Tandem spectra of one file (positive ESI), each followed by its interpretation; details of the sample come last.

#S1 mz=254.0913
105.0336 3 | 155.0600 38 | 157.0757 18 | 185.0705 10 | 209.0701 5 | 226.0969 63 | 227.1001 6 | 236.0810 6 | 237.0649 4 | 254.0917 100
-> Ion formula C14H12N3O2+; adduct and structure open. (p = 1.00). Observed at 9.1 min.
Annotated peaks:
- 105.0336: C7H5O+
- 155.0600: C10H7N2+ (C4H5NO2 lost)
- 157.0757: C10H9N2+ (C4H3NO2 lost)
- 185.0705: C11H9N2O+ (C3H3NO lost)
- 209.0701: C13H9N2O+ (CH3NO lost)
- 226.0969: C13H12N3O+ (CO lost)
- 236.0810: C14H10N3O+ (H2O lost)
- 237.0649: C14H9N2O2+ (NH3 lost)
- 254.0917: precursor

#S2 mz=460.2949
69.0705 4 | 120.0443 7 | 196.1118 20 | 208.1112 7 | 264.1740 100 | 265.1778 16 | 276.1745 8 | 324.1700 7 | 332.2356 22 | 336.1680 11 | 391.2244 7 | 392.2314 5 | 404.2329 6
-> Likely formula C29H37N3O2 ([M+H]+, ion C29H38N3O2+). (p = 0.95). Observed at 9.1 min.
Annotated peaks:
- 69.0705: C5H9+
- 120.0443: C7H6NO+
- 196.1118: C14H14N+
- 208.1112: C15H14N+
- 264.1740: C19H22N+
- 276.1745: C20H22N+
- 324.1700: C19H22N3O2+
- 392.2314: C24H30N3O2+ (C5H8 lost)
- 404.2329: C25H30N3O2+ (C4H8 lost)

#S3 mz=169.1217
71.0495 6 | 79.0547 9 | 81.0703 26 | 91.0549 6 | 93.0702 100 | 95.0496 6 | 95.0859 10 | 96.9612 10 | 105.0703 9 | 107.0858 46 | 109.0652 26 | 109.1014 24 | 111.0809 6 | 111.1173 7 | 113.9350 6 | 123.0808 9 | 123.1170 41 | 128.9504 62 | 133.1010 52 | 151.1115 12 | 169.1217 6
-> Likely formula C10H16O2 ([M+H]+, ion C10H17O2+). (p = 0.96). Observed at 9.2 min.
Annotated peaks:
- 71.0495: C4H7O+ (C6H10O lost)
- 79.0547: C6H7+ (C4H10O2 lost)
- 81.0703: C6H9+ (C4H8O2 lost)
- 91.0549: C7H7+ (C3H10O2 lost)
- 93.0702: C7H9+ (C3H8O2 lost)
- 95.0496: C6H7O+ (C4H10O lost)
- 95.0859: C7H11+ (C3H6O2 lost)
- 105.0703: C8H9+ (C2H8O2 lost)
- 107.0858: C8H11+ (C2H6O2 lost)
- 109.0652: C7H9O+ (C3H8O lost)
- 109.1014: C8H13+ (C2H4O2 lost)
- 111.0809: C7H11O+ (C3H6O lost)
- 111.1173: C8H15+ (C2H2O2 lost)
- 123.0808: C8H11O+ (C2H6O lost)
- 123.1170: C9H15+ (CH2O2 lost)
- 133.1010: C10H13+ (2 H2O lost)
- 151.1115: C10H15O+ (H2O lost)
- 169.1217: precursor

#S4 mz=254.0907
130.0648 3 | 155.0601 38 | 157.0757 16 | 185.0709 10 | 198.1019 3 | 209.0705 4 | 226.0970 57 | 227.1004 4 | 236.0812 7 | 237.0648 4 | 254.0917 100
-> Ion formula C14H12N3O2+; adduct and structure open. Possibly formed in the source. (p = 1.00). Observed at 9.0 min.
Annotated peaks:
- 130.0648: C9H8N+
- 155.0601: C10H7N2+ (C4H5NO2 lost)
- 157.0757: C10H9N2+ (C4H3NO2 lost)
- 185.0709: C11H9N2O+ (C3H3NO lost)
- 198.1019: C12H12N3+ (C2O2 lost)
- 209.0705: C13H9N2O+ (CH3NO lost)
- 226.0970: C13H12N3O+ (CO lost)
- 236.0812: C14H10N3O+ (H2O lost)
- 237.0648: C14H9N2O2+ (NH3 lost)
- 254.0917: precursor

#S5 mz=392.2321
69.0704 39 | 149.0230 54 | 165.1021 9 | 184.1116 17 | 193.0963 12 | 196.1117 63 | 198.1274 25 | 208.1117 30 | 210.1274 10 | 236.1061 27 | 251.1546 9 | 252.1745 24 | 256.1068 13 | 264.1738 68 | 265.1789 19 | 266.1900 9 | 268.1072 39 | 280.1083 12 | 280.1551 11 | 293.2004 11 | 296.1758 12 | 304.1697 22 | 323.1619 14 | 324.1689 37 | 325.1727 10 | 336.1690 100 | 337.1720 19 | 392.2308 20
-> Likely formula C24H29N3O2 ([M+H]+, ion C24H30N3O2+). (p = 0.99). Observed at 8.9 min.
Annotated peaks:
- 69.0704: C5H9+
- 165.1021: C9H13N2O+
- 184.1116: C13H14N+
- 193.0963: C10H13N2O2+
- 196.1117: C14H14N+
- 198.1274: C14H16N+
- 208.1117: C15H14N+
- 210.1274: C15H16N+
- 236.1061: C16H14NO+
- 251.1546: C17H19N2+
- 252.1745: C18H22N+
- 264.1738: C19H22N+
- 266.1900: C19H24N+
- 268.1072: C15H14N3O2+
- 280.1083: C16H14N3O2+
- 293.2004: C20H25N2+ (C4H5NO2 lost)
- 296.1758: C18H22N3O+ (C6H8O lost)
- 304.1697: C21H22NO+ (C3H8N2O lost)
- 323.1619: C19H21N3O2+•
- 336.1690: C20H22N3O2+ (C4H8 lost)
- 392.2308: precursor
Chance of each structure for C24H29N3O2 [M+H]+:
- Neoechinulin D, C=CC(C)(C)c1[nH]c2cc(CC=C(C)C)ccc2c1C=C1N=C(O)C(C)N=C1O (7%)
- isoechinulin A, C=CC(C)(C)c1[nH]c2ccc(CC=C(C)C)cc2c1C=C1NC(=O)C(C)NC1=O (6%)
- variecolorin G, C=CC(C)(C)c1[nH]c2c(CC=C(C)C)cccc2c1C=C1N=C(O)C(C)N=C1O (3%)
- something else (84%)

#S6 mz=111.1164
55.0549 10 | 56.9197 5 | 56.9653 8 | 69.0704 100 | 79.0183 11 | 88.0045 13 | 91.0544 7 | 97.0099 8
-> Ion formula C8H15+; adduct and structure open. Possibly formed in the source. (p = 1.00). Observed at 9.1 min.
Annotated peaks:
- 55.0549: C4H7+ (C4H8 lost)
- 69.0704: C5H9+ (C3H6 lost)

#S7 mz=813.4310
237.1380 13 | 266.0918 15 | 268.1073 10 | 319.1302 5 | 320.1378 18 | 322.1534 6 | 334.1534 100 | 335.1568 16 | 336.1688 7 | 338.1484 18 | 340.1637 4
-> No annotation. Observed at 8.9 min.

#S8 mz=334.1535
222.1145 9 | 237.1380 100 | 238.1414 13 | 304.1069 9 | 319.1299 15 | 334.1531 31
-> Ion formula C20H20N3O2+; adduct and structure open. Possibly formed in the source. (p = 0.96). Observed at 9.0 min.
Annotated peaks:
- 237.1380: C16H17N2+ (C4H3NO2 lost)
- 304.1069: C18H14N3O2+ (C2H6 lost)
- 334.1531: precursor

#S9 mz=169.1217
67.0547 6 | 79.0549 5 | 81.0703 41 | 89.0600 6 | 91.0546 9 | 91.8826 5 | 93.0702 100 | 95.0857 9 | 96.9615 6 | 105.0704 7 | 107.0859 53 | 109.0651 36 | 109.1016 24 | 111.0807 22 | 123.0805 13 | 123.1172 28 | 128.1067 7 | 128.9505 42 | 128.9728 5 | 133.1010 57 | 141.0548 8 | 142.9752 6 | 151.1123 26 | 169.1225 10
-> Likely formula C10H16O2 ([M+H]+, ion C10H17O2+). (p = 0.72). Observed at 8.9 min.
Annotated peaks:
- 67.0547: C5H7+
- 79.0549: C6H7+ (C4H10O2 lost)
- 81.0703: C6H9+ (C4H8O2 lost)
- 91.0546: C7H7+ (C3H10O2 lost)
- 93.0702: C7H9+ (C3H8O2 lost)
- 95.0857: C7H11+ (C3H6O2 lost)
- 105.0704: C8H9+ (C2H8O2 lost)
- 107.0859: C8H11+ (C2H6O2 lost)
- 109.0651: C7H9O+ (C3H8O lost)
- 109.1016: C8H13+ (C2H4O2 lost)
- 111.0807: C7H11O+ (C3H6O lost)
- 123.0805: C8H11O+ (C2H6O lost)
- 123.1172: C9H15+ (CH2O2 lost)
- 133.1010: C10H13+ (2 H2O lost)
- 151.1123: C10H15O+ (H2O lost)
- 169.1225: precursor

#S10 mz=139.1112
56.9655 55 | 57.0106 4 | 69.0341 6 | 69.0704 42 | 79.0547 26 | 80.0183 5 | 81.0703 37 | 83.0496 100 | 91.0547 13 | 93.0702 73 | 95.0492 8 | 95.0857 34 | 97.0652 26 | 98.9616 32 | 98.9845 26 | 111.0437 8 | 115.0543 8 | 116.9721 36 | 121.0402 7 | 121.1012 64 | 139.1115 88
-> Ion formula C9H15O+; adduct and structure open. (p = 1.00). Observed at 9.0 min.
Annotated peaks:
- 69.0341: C4H5O+ (C5H10 lost)
- 69.0704: C5H9+ (C4H6O lost)
- 79.0547: C6H7+ (C3H8O lost)
- 81.0703: C6H9+ (C3H6O lost)
- 83.0496: C5H7O+ (C4H8 lost)
- 91.0547: C7H7+ (C2H8O lost)
- 93.0702: C7H9+ (C2H6O lost)
- 95.0492: C6H7O+ (C3H8 lost)
- 95.0857: C7H11+ (C2H4O lost)
- 97.0652: C6H9O+ (C3H6 lost)
- 121.1012: C9H13+ (H2O lost)
- 139.1115: precursor

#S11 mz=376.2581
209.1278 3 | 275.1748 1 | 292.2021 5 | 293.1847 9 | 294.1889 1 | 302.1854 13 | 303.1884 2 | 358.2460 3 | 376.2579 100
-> Ion formula C21H34N3O3+; adduct and structure open. Class: Benzene and substituted derivatives. (p = 0.93). Observed at 9.0 min.
Annotated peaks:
- 209.1278: C11H17N2O2+
- 275.1748: C16H23N2O2+
- 292.2021: C16H26N3O2+ (C5H8O lost)
- 293.1847: C16H25N2O3+ (C5H9N lost)
- 302.1854: C17H24N3O2+ (C4H10O lost)
- 376.2579: precursor

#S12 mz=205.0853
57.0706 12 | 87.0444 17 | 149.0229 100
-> Ion formula C12H13O3+; adduct and structure open. (p = 1.00). Observed at 9.2 min.
Annotated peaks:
- 57.0706: C4H9+
- 87.0444: C4H7O2+
- 149.0229: C8H5O3+ (C4H8 lost)

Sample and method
Listed for the study as a whole: Bacteria, Fungi
Acquired on: Q Exactive Plus
Setting: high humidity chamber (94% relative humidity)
Material: building material coupon swab
Title: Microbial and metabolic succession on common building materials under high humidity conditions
